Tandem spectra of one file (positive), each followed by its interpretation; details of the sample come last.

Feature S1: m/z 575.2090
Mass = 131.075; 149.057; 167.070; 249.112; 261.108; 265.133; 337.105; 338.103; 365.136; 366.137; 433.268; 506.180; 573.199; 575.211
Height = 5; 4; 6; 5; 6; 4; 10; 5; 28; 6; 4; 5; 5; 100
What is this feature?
Main product ions: 365.136 C20H22NaO5+, 337.105 C18H18NaO5+. The ion is C27H36NaO12+. Observed at 163 s.

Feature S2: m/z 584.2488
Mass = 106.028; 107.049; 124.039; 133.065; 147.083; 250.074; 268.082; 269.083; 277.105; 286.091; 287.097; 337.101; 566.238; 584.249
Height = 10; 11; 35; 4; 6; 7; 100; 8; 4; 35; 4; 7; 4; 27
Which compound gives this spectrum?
Fragment formulas: 286.091 C12H16NO7+, 268.082 C12H14NO6+, 124.039 C6H6NO2+, 107.049 C7H7O+. C31H38NO10+; most likely C31H37NO10 as [M+H]+. No structure assigned. Observed at 199 s.
Ranked candidates for C31H37NO10 [M+H]+: O=C(OCC1OC(OC(CCc2ccc(O)cc2)CC(O)CCc2ccc(O)cc2)C(O)C(O)C1O)c1cccnc1 (in silico) 20% | something else 80%

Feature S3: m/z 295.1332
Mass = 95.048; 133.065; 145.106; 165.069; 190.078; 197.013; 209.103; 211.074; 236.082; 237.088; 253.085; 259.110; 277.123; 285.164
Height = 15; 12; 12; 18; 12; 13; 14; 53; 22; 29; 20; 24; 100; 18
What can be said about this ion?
The ion is C19H19O3+. Observed at 212 s.
Ranked candidates: O=C1C=CCCc2ccc(O)c(c2)-c2cc(ccc2O)CC1 as [M+H]+ 14% | O=C1CCc2ccc(O)c(c2)-c2cc(ccc2O)CCC(O)C1 as [M+H-H2O]+ 3% | something else 83%

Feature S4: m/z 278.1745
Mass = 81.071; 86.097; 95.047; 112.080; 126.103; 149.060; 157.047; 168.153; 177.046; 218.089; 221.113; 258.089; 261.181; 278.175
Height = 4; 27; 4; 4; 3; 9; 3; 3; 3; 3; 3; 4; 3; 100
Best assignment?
The ion is C16H24NO3+. Observed at 222 s.

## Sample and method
Source: Homo sapiens
Instrument: maXis
Run details: material: feces
Dataset: Danone fermentation study
